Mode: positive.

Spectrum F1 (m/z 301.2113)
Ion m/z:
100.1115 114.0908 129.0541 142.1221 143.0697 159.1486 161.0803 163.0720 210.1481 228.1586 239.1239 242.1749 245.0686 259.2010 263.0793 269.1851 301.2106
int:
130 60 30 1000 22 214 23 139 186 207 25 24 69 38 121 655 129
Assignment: Likely formula C15H28N2O4 ([M+H]+, ion C15H29N2O4+). Retention 4.3 min.
Candidates for C15H28N2O4 [M+H]+, with the chance of each: 6% CC(=O)NCCCCCCNC(=O)CCCCCC(=O)O (in silico) | 6% COC(=O)CCCCC(=O)NCCCCCCNC(C)=O (in silico) | 88% other
Peak assignments: 301.2106 = C15H29N2O4+ (precursor) | 269.1851 = C14H25N2O3+ (loss of CH4O) | 228.1586 = C12H22NO3+ (loss of C3H7NO) | 210.1481 = C12H20NO2+ (loss of C3H9NO2) | 159.1486 = C8H19N2O+ | 142.1221 = C8H16NO+ | 114.0908 = C6H12NO+ | 100.1115 = C6H14N+

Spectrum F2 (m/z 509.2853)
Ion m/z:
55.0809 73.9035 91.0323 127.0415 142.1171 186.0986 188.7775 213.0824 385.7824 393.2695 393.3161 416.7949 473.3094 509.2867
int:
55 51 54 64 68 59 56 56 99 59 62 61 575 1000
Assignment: Unknown. Retention 4.5 min.

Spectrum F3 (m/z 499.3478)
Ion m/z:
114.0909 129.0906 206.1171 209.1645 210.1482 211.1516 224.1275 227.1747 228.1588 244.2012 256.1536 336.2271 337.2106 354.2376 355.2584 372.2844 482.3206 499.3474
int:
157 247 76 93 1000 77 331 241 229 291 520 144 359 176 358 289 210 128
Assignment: Likely formula C25H46N4O6 ([M+H]+, ion C25H47N4O6+). Retention 4.7 min.
Peak assignments: 499.3474 = C25H47N4O6+ (precursor) | 482.3206 = C25H44N3O6+ (loss of NH3) | 372.2844 = C19H38N3O4+ | 355.2584 = C19H35N2O4+ | 354.2376 = C18H32N3O4+ | 337.2106 = C18H29N2O4+ | 336.2271 = C18H30N3O3+ | 256.1536 = C13H22NO4+ | 244.2012 = C12H26N3O2+ | 228.1588 = C12H22NO3+ | 227.1747 = C12H23N2O2+ | 224.1275 = C12H18NO3+ | 210.1482 = C12H20NO2+ | 209.1645 = C12H21N2O+ | 206.1171 = C12H16NO2+ | 129.0906 = C7H13O2+ | 114.0909 = C6H12NO+

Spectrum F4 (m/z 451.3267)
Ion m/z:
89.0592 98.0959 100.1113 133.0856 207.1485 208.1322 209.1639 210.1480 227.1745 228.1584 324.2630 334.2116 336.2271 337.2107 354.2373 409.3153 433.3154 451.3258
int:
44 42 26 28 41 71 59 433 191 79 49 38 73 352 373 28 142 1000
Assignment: Likely formula C24H42N4O4 ([M+H]+, ion C24H43N4O4+). Likely class: Lactams. Retention 4.7 min.
Candidates for C24H42N4O4 [M+H]+, with the chance of each: 15% O=C1CCCCC(=O)NCCCCCCNC(=O)CCCCC(=O)NCCCCC=CN1 (in silico) | 85% other
Peak assignments: 451.3258 = C24H43N4O4+ (precursor) | 433.3154 = C24H41N4O3+ (loss of H2O) | 409.3153 = C22H41N4O3+ (loss of C2H2O) | 354.2373 = C18H32N3O4+ (loss of C6H11N) | 337.2107 = C18H29N2O4+ | 336.2271 = C18H30N3O3+ | 334.2116 = C18H28N3O3+ | 324.2630 = C18H34N3O2+ | 228.1584 = C12H22NO3+ | 227.1745 = C12H23N2O2+ | 210.1480 = C12H20NO2+ | 209.1639 = C12H21N2O+ | 208.1322 = C12H18NO2+ | 207.1485 = C12H19N2O+ | 100.1113 = C6H14N+ | 98.0959 = C6H12N+

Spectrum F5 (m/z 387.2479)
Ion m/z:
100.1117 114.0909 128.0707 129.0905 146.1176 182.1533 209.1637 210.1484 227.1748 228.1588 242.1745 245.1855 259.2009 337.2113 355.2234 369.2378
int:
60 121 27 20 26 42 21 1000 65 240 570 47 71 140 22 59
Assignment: Likely formula C19H34N2O6 ([M+H]+, ion C19H35N2O6+). Retention 4.7 min.
Peak assignments: 369.2378 = C19H33N2O5+ (loss of H2O) | 337.2113 = C18H29N2O4+ (loss of CH6O2) | 259.2009 = C13H27N2O3+ | 245.1855 = C12H25N2O3+ | 242.1745 = C13H24NO3+ | 228.1588 = C12H22NO3+ | 227.1748 = C12H23N2O2+ | 210.1484 = C12H20NO2+ | 182.1533 = C11H20NO+ | 114.0909 = C6H12NO+ | 100.1117 = C6H14N+

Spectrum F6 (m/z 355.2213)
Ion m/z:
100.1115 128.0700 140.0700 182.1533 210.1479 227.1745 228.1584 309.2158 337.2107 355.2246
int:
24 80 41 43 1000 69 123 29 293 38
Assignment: Likely formula C18H30N2O5 ([M+H]+, ion C18H31N2O5+). Retention 5.2 min.
Peak assignments: 355.2246 = C18H31N2O5+ (precursor) | 337.2107 = C18H29N2O4+ (loss of H2O) | 228.1584 = C12H22NO3+ | 227.1745 = C12H23N2O2+ | 210.1479 = C12H20NO2+ | 182.1533 = C11H20NO+ | 140.0700 = C7H10NO2+ | 128.0700 = C6H10NO2+

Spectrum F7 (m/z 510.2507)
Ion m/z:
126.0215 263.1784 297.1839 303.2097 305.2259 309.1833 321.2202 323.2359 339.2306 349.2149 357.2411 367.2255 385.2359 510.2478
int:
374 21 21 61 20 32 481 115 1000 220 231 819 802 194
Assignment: Level 3: C26H39NO7S | [M+H]+ | CC(CCC(=O)NCCS(=O)(=O)O)C1CCC2C3C(=O)CC4CC(=O)CCC4(C)C3CC(=O)C12C or isomer. Retention 5.4 min.
Peak assignments: 510.2478 = C26H40NO7S+ (precursor) | 385.2359 = C24H33O4+ | 367.2255 = C24H31O3+ | 349.2149 = C24H29O2+ | 339.2306 = C23H31O2+ | 321.2202 = C23H29O+ | 309.1833 = C21H25O2+ | 303.2097 = C23H27+ | 297.1839 = C20H25O2+ | 263.1784 = C20H23+ | 126.0215 = C2H8NO3S+

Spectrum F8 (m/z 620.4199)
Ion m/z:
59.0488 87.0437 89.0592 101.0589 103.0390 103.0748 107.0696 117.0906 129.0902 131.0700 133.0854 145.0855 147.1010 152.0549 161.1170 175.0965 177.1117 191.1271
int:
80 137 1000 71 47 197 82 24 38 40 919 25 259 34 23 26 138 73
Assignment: Likely formula C28H58O13 ([M+NH4]+, ion C28H62NO13+). Retention 5.4 min.
Peak assignments: 191.1271 = C9H19O4+ | 177.1117 = C8H17O4+ | 147.1010 = C7H15O3+ | 133.0854 = C6H13O3+ | 131.0700 = C6H11O3+ | 107.0696 = C4H11O3+ | 103.0748 = C5H11O2+ | 103.0390 = C4H7O3+ | 101.0589 = C5H9O2+ | 89.0592 = C4H9O2+ | 87.0437 = C4H7O2+ | 59.0488 = C3H7O+

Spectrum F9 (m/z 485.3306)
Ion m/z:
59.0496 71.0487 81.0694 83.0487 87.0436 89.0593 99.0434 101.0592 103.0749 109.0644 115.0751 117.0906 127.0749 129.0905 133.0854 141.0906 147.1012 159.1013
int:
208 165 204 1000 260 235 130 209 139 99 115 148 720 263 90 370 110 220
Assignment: Likely formula C23H48O10 ([M+H]+, ion C23H49O10+). Retention 5.6 min.
Peak assignments: 159.1013 = C8H15O3+ | 147.1012 = C7H15O3+ | 141.0906 = C8H13O2+ | 133.0854 = C6H13O3+ | 129.0905 = C7H13O2+ | 127.0749 = C7H11O2+ | 117.0906 = C6H13O2+ | 115.0751 = C6H11O2+ | 109.0644 = C7H9O+ | 103.0749 = C5H11O2+ | 101.0592 = C5H9O2+ | 99.0434 = C5H7O2+ | 89.0593 = C4H9O2+ | 87.0436 = C4H7O2+ | 83.0487 = C5H7O+ | 81.0694 = C6H9+ | 71.0487 = C4H7O+ | 59.0496 = C3H7O+

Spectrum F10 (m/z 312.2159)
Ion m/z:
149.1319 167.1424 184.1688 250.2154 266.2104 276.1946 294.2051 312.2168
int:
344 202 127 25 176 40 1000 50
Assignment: The ion is C17H30NO4+. Retention 6.0 min.
Peak assignments: 312.2168 = C17H30NO4+ (precursor) | 294.2051 = C17H28NO3+ (loss of H2O) | 266.2104 = C16H28NO2+ (loss of CH2O2) | 184.1688 = C11H22NO+ | 167.1424 = C11H19O+ | 149.1319 = C11H17+

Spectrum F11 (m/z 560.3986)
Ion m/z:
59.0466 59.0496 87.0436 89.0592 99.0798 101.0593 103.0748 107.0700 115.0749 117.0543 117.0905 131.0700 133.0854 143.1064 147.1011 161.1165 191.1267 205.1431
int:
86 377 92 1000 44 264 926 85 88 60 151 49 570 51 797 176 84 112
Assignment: Likely formula C26H54O11 ([M+NH4]+, ion C26H58NO11+). Likely class: Organooxygen compounds. Retention 6.1 min.
Peak assignments: 205.1431 = C10H21O4+ | 191.1267 = C9H19O4+ | 161.1165 = C8H17O3+ | 147.1011 = C7H15O3+ | 143.1064 = C8H15O2+ | 133.0854 = C6H13O3+ | 131.0700 = C6H11O3+ | 117.0905 = C6H13O2+ | 117.0543 = C5H9O3+ | 115.0749 = C6H11O2+ | 107.0700 = C4H11O3+ | 103.0748 = C5H11O2+ | 101.0593 = C5H9O2+ | 99.0798 = C6H11O+ | 89.0592 = C4H9O2+ | 87.0436 = C4H7O2+ | 59.0496 = C3H7O+

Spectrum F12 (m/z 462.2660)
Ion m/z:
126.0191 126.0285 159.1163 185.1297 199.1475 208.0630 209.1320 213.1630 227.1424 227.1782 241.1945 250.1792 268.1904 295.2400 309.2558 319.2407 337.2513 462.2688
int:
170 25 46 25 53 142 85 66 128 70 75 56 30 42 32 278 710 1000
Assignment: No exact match. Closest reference: Taurodeoxycholic acid, CC(CCC(=O)NCCS(=O)(=O)O)C1CCC2C3CCC4CC(O)CCC4(C)C3CC(O)C12C ([M+H-2H2O]+ 464.2829), shifted by -2.0157 (-H2). That gives C26H40NO4S+. The scaffold is a hypothesis. Retention 6.2 min.
Peak assignments: 462.2688 = C26H40NO4S+ (precursor) | 337.2513 = C24H33O+ | 319.2407 = C24H31+ | 241.1945 = C18H25+ | 227.1782 = C17H23+ | 227.1424 = C16H19O+ | 213.1630 = C16H21+ | 209.1320 = C16H17+ | 208.0630 = C7H14NO4S+ | 199.1475 = C15H19+ | 159.1163 = C12H15+ | 126.0191 = C5H4NO3+

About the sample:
Source given for the study: environmental samples
Mass spectrometer: LTQ Orbitrap Elite
Preparation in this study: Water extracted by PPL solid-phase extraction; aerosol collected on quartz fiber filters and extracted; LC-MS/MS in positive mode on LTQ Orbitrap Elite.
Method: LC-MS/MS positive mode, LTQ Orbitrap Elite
Material: aerosol
Latitude and longitude as deposited: 32.63 N, 117.14 W
Setting: coastal air
Study: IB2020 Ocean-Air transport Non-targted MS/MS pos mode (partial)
